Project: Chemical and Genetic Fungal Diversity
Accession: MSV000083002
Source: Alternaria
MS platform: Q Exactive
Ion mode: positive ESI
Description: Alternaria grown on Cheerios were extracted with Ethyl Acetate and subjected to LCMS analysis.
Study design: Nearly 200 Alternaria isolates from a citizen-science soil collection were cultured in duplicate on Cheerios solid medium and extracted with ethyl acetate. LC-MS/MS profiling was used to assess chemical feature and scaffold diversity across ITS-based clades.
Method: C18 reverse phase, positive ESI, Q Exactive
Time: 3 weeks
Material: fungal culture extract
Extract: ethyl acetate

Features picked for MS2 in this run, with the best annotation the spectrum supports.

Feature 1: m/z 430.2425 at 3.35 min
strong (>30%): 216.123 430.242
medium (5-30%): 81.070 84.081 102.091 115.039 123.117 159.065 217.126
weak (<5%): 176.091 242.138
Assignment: Composition C21H36NO8+; not identified further. Estimated probability 0.99.
Peak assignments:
- m/z 430.242 C21H36NO8+ precursor
- m/z 242.138 C12H20NO4+ (C9H16O4 lost)
- m/z 216.123 C10H18NO4+
- m/z 176.091 C7H14NO4+
- m/z 159.065 C7H11O4+
- m/z 123.117 C9H15+
- m/z 115.039 C5H7O3+
- m/z 102.091 C5H12NO+
- m/z 84.081 C5H10N+
- m/z 81.070 C6H9+

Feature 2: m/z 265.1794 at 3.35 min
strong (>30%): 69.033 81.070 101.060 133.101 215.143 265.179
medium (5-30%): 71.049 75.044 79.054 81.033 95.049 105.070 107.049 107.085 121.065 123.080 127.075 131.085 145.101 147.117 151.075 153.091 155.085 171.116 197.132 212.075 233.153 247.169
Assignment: Composition C16H25O3+; not identified further. Estimated probability 0.99.
Peak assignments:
- m/z 265.179 C16H25O3+ precursor
- m/z 247.169 C16H23O2+ (H2O lost)
- m/z 233.153 C15H21O2+ (CH4O lost)
- m/z 215.143 C15H19O+ (CH6O2 lost)
- m/z 197.132 C15H17+ (CH8O3 lost)
- m/z 171.116 C13H15+ (C3H10O3 lost)
- m/z 153.091 C9H13O2+ (C7H12O lost)
- m/z 151.075 C9H11O2+ (C7H14O lost)
- m/z 147.117 C11H15+ (C5H10O3 lost)
- m/z 145.101 C11H13+ (C5H12O3 lost)
- m/z 133.101 C10H13+ (C6H12O3 lost)
- m/z 131.085 C10H11+ (C6H14O3 lost)
- m/z 127.075 C7H11O2+ (C9H14O lost)
- m/z 123.080 C8H11O+ (C8H14O2 lost)
- m/z 121.065 C8H9O+ (C8H16O2 lost)
- m/z 107.085 C8H11+ (C8H14O3 lost)
- m/z 107.049 C7H7O+ (C9H18O2 lost)
- m/z 105.070 C8H9+ (C8H16O3 lost)
- m/z 101.060 C5H9O2+ (C11H16O lost)
- m/z 95.049 C6H7O+ (C10H18O2 lost)
- m/z 81.070 C6H9+ (C10H16O3 lost)
- m/z 81.033 C5H5O+ (C11H20O2 lost)
- m/z 79.054 C6H7+ (C10H18O3 lost)
- m/z 75.044 C3H7O2+ (C13H18O lost)
- m/z 71.049 C4H7O+ (C12H18O2 lost)
- m/z 69.033 C4H5O+ (C12H20O2 lost)

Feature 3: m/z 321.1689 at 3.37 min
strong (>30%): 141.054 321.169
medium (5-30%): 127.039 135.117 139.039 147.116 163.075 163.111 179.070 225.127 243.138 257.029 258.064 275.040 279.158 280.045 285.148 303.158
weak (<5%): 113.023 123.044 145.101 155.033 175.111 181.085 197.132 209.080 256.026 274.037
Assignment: Composition C18H25O5+; not identified further. Estimated probability 0.99.
Peak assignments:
- m/z 321.169 C18H25O5+ precursor
- m/z 303.158 C18H23O4+ (H2O lost)
- m/z 285.148 C18H21O3+ (2 H2O lost)
- m/z 279.158 C16H23O4+ (C2H2O lost)
- m/z 243.138 C16H19O2+ (C2H6O3 lost)
- m/z 225.127 C16H17O+ (C2H8O4 lost)
- m/z 209.080 C11H13O4+ (C7H12O lost)
- m/z 197.132 C15H17+ (C3H8O5 lost)
- m/z 181.085 C10H13O3+ (C8H12O2 lost)
- m/z 179.070 C10H11O3+ (C8H14O2 lost)
- m/z 175.111 C12H15O+ (C6H10O4 lost)
- m/z 163.111 C11H15O+ (C7H10O4 lost)
- m/z 163.075 C10H11O2+ (C8H14O3 lost)
- m/z 155.033 C7H7O4+ (C11H18O lost)
- m/z 147.116 C11H15+ (C7H10O5 lost)
- m/z 145.101 C11H13+ (C7H12O5 lost)
- m/z 141.054 C7H9O3+ (C11H16O2 lost)
- m/z 139.039 C7H7O3+ (C11H18O2 lost)
- m/z 135.117 C10H15+ (C8H10O5 lost)
- m/z 127.039 C6H7O3+ (C12H18O2 lost)
- m/z 123.044 C7H7O2+ (C11H18O3 lost)
- m/z 113.023 C5H5O3+

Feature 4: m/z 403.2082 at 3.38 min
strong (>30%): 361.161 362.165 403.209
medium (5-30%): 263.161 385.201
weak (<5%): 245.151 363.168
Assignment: C21H32NaO6+; most likely C21H32O6 as [M+Na]+. No structure assigned. Estimated probability 0.97.
Peak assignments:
- m/z 403.209 C21H32NaO6+ precursor
- m/z 361.161 C18H26NaO6+ (C3H6 lost)
- m/z 263.161 C14H24NaO3+ (C7H8O3 lost)
- m/z 245.151 C14H22NaO2+ (C7H10O4 lost)

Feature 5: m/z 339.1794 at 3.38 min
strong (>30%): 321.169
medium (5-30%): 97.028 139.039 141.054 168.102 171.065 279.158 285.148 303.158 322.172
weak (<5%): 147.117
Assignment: C18H27O6+; most likely C18H26O6 as [M+H]+. No structure assigned. Estimated probability 0.79.
Peak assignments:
- m/z 321.169 C18H25O5+ (H2O lost)
- m/z 303.158 C18H23O4+ (2 H2O lost)
- m/z 285.148 C18H21O3+ (3 H2O lost)
- m/z 279.158 C16H23O4+ (C2H4O2 lost)
- m/z 171.065 C8H11O4+ (C10H16O2 lost)
- m/z 147.117 C11H15+ (C7H12O6 lost)
- m/z 141.054 C7H9O3+ (C11H18O3 lost)
- m/z 139.039 C7H7O3+
- m/z 97.028 C5H5O2+
